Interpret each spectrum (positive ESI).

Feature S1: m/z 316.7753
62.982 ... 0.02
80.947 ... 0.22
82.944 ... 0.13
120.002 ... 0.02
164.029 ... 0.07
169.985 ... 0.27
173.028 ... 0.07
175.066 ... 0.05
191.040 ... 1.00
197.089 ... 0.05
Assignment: Not annotated. Observed at 61 s.

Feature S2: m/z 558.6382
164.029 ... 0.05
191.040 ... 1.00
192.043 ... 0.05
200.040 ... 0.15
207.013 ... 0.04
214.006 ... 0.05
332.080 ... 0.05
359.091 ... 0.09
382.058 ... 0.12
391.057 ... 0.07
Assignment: Not annotated. Observed at 61 s.

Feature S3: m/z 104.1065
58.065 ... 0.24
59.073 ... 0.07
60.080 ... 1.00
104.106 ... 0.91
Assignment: Composition C5H14NO+; not identified further. Possibly formed in the source. Confidence 1.00. Observed at 61 s.

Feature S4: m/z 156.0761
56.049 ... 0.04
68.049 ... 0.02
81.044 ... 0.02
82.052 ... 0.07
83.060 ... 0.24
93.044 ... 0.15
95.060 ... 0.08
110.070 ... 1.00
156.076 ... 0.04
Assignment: Putatively histidine (C6H9N3O2, [M+H]+): NC(Cc1cnc[nH]1)C(=O)O Isomers are not excluded. Observed at 62 s.

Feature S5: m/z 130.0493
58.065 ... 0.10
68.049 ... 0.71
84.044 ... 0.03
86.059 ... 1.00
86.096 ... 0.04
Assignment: Composition C5H8NO3+; not identified further. Confidence 0.99. Observed at 62 s.

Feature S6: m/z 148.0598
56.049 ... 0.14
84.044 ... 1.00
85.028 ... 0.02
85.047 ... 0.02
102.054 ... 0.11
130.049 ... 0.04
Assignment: glutamic acid, C5H9NO4, [M+H]+, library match (level 2). SMILES NC(CCC(=O)O)C(=O)O. Observed at 62 s.

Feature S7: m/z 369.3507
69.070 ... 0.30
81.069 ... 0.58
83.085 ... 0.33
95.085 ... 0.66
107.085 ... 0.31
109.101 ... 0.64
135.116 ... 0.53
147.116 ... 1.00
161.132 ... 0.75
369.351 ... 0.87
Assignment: Composition C27H45+; not identified further. Class: Steroids and steroid derivatives. Confidence 1.00. Observed at 63 s.
Possible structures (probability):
0.18 Cholestan-3-One, CC(C)CCCC(C)C1CCC2C3CCC4CC(=O)CCC4(C)C3CCC12C as [M+H-H2O]+
0.07 5-beta-cholestan-3-beta,6-beta-diol, CC(C)CCCC(C)C1CCC2C3CC(O)C4CC(O)CCC4(C)C3CCC12C as [M+H-2H2O]+
0.06 5beta-cholestane-3alpha,7alpha-diol, CC(C)CCCC(C)C1CCC2C3C(O)CC4CC(O)CCC4(C)C3CCC12C as [M+H-2H2O]+
0.06 5alpha-Hydroxycholesterol, CC(C)CCCC(C)C1CCC2C3CCC4(O)CC(O)CCC4(C)C3CCC12C as [M+H-2H2O]+
0.05 CC(C)CCCC(C)C1CCC2C3CCC4CC(O)CC(O)C4(C)C3CCC12C as [M+H-2H2O]+
0.58 not listed

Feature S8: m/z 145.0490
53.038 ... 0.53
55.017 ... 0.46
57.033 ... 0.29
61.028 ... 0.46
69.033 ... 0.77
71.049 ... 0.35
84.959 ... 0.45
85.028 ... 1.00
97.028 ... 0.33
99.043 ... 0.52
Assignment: Composition C6H9O4+; not identified further. Confidence 1.00. Observed at 63 s.

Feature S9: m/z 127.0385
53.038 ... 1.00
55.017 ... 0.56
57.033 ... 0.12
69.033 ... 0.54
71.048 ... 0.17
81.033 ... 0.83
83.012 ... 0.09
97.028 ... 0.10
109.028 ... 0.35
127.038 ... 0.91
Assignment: Composition C6H7O3+; not identified further. Confidence 1.00. Observed at 63 s.

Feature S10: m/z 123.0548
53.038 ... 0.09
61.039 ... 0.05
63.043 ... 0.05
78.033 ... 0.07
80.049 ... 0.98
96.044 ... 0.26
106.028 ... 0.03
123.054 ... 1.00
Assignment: Assigned ions: 96.044 C5H6NO+, 80.049 C5H6N+, 78.033 C5H4N+, 53.038 C4H5+. [M+H]+, C6H6N2O, c1ccncc1C(N)=O, Nicotinamide [level 2]. Observed at 64 s.

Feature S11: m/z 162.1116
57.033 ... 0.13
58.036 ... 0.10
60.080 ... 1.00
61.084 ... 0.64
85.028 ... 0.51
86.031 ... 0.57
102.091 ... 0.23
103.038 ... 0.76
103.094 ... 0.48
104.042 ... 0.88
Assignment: Composition C7H16NO3+; not identified further. Confidence 1.00. Observed at 64 s.

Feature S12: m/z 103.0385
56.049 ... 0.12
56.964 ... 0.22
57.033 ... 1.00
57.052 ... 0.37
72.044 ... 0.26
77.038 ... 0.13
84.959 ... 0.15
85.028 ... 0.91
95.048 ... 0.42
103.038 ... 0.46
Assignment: Composition C4H7O3+; not identified further. Possibly formed in the source. Confidence 0.97. Observed at 65 s.

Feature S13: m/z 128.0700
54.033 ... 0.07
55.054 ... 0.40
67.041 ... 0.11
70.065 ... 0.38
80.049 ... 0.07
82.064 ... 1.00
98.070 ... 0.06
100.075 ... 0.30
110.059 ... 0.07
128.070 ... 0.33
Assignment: Fragment formulas: 82.064 C5H8N+, 70.065 C4H8N+, 55.054 C4H7+. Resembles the [M+H]+ spectrum of N-Methylvaline (CNC(C(=O)O)C(C)C, m/z 132.1019); the precursor differs by -H4. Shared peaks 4, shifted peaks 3. Likely C6H9NO2, observed as [M+H]+. Treat the relationship as a lead only. Observed at 66 s.

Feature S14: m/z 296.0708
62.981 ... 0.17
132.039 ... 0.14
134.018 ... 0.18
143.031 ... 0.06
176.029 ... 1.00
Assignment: Unassigned. Observed at 66 s.

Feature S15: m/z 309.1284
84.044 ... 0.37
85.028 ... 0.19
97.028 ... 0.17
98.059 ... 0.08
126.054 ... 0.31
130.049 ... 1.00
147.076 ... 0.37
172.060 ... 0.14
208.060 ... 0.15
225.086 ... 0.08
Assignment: Likely formula C11H20N2O8 ([M+H]+, ion C11H21N2O8+). Class: Carboxylic acids and derivatives. Confidence 0.98. Observed at 66 s.
Possible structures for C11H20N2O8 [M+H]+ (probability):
0.12 NC(=O)CCC(NCC1(O)OCC(O)C(O)C1O)C(=O)O
0.10 NC(=O)CCC(NCC(=O)C(O)C(O)C(O)CO)C(=O)O
0.09 NC(=O)CCC(NC(C=O)C(O)C(O)C(O)CO)C(=O)O (in silico)
0.05 NC(=O)CCC(NC1OC(CO)C(O)C(O)C1O)C(=O)O
0.64 not listed

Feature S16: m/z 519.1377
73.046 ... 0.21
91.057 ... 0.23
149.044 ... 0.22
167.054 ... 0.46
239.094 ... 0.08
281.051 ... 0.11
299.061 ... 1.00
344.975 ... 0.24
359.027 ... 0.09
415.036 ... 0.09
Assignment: Not annotated. Observed at 67 s.

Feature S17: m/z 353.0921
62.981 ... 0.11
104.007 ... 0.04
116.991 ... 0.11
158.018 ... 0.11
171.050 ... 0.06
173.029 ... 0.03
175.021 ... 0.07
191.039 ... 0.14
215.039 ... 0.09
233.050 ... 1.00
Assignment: No annotation. Observed at 67 s.

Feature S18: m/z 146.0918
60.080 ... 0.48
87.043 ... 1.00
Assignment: Peaks explained: 87.043 C4H7O2+, 60.080 C3H10N+. Composition C5H12N3O2+; not identified further. Confidence 1.00. Observed at 68 s.
Possible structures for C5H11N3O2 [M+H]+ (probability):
0.26 4-guanidinobutanoic acid, NC(N)=NCCCC(=O)O
0.74 not listed

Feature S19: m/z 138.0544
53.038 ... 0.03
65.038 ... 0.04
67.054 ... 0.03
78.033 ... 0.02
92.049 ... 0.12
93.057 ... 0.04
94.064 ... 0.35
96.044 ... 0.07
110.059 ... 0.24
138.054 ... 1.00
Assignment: Composition C7H8NO2+; not identified further. Confidence 1.00. Observed at 68 s.

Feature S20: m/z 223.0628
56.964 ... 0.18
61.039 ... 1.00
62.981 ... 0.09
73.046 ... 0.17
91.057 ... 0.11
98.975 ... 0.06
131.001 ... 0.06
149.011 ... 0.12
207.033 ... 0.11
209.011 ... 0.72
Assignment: No annotation. Observed at 70 s.

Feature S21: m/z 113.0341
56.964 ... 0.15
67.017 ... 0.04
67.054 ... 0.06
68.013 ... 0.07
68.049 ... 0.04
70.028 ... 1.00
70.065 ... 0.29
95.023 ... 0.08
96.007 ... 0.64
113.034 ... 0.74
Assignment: Fragment formulas: 96.007 C4H2NO2+, 95.023 C4H3N2O+, 70.028 C3H4NO+, 68.013 C3H2NO+. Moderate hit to Uracil, O=c1cc[nH]c(=O)[nH]1; C4H4N2O2 as [M+H]+. The formula is firmer than the structure. Observed at 70 s.

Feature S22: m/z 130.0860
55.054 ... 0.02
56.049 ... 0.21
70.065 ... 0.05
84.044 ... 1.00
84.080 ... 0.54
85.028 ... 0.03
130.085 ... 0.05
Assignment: Fragments: 84.080 C5H10N+, 84.044 C4H6NO+. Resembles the [M+H]+ spectrum of Glutamic acid gamma methyl ester (COC(=O)CCC(N)C(=O)O, m/z 162.0761); the precursor differs by -O2. 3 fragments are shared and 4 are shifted. Likely C6H11NO2, observed as [M+H]+. The formula is firmer than the structure. Observed at 71 s.

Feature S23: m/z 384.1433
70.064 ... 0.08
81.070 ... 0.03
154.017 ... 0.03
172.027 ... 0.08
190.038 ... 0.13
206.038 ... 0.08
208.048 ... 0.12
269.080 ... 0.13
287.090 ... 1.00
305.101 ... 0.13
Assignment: No confident match or formula. Observed at 71 s.

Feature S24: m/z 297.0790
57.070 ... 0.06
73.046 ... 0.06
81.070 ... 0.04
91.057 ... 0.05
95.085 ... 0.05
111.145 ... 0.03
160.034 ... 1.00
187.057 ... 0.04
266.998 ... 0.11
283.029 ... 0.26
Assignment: Not annotated. Observed at 71 s.

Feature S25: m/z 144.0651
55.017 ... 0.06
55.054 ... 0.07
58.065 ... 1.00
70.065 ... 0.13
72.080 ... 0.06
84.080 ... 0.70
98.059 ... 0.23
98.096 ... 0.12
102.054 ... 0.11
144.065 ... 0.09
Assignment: Main product ions: 98.059 C5H8NO+, 70.065 C4H8N+, 58.065 C3H8N+. Composition C6H10NO3+; not identified further. Confidence 1.00. Observed at 72 s.

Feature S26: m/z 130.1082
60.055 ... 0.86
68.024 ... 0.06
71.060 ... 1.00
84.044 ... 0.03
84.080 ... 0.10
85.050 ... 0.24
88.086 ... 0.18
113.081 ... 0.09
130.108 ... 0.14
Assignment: Composition C4H12N5+; not identified further. Confidence 1.00. Observed at 74 s.

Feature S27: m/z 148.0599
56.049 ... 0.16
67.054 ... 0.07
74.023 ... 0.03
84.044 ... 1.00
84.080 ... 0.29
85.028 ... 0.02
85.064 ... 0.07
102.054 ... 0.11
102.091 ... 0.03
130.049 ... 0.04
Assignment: [M+H]+ of C5H9NO4. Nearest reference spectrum glutamic acid, NC(CCC(=O)O)C(=O)O; the fit is partial, so an isomer is as likely. Observed at 74 s.

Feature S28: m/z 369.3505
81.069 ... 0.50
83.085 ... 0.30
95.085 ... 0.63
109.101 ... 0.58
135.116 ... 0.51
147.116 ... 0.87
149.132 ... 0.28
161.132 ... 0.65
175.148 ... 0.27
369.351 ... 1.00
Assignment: Composition C27H45+; not identified further. Class: Steroids and steroid derivatives. Confidence 1.00. Observed at 75 s.
Possible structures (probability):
0.18 Cholestan-3-One, CC(C)CCCC(C)C1CCC2C3CCC4CC(=O)CCC4(C)C3CCC12C as [M+H-H2O]+
0.07 5-beta-cholestan-3-beta,6-beta-diol, CC(C)CCCC(C)C1CCC2C3CC(O)C4CC(O)CCC4(C)C3CCC12C as [M+H-2H2O]+
0.06 5beta-cholestane-3alpha,7alpha-diol, CC(C)CCCC(C)C1CCC2C3C(O)CC4CC(O)CCC4(C)C3CCC12C as [M+H-2H2O]+
0.06 5alpha-Hydroxycholesterol, CC(C)CCCC(C)C1CCC2C3CCC4(O)CC(O)CCC4(C)C3CCC12C as [M+H-2H2O]+
0.05 CC(C)CCCC(C)C1CCC2C3CCC4CC(O)CC(O)C4(C)C3CCC12C as [M+H-2H2O]+
0.58 not listed

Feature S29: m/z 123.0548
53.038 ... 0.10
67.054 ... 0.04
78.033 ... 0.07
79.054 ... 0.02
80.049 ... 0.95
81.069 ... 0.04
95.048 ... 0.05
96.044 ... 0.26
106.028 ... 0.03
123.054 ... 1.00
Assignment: Losses: CHN (hydrogen cyanide) to 96.044, CHNO (isocyanic acid) to 80.049, CH3NO (formamide (or NH3 + CO)) to 78.033. Level 2: Nicotinamide | C6H6N2O | [M+H]+ | NC(=O)c1cccnc1 Stereochemistry is not determined. Observed at 75 s.

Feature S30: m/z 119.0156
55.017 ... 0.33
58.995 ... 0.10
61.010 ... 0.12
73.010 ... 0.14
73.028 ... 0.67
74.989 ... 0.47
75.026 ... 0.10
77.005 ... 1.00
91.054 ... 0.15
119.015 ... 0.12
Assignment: Composition C4H7O2S+; not identified further. Another ion of the same compound would help confirm this. Confidence 0.95. Observed at 76 s.

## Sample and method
Sample origin: Homo sapiens
Instrument: Orbitrap Fusion Lumos
Preparation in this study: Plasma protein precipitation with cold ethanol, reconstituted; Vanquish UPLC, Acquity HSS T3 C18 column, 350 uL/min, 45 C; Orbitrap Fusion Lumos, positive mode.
This injection: material: plasma (NIST RM 8231 suite); extract: cold ethanol protein precipitation; group: suite 1 material C; method: C18 HSS T3, positive mode
Project: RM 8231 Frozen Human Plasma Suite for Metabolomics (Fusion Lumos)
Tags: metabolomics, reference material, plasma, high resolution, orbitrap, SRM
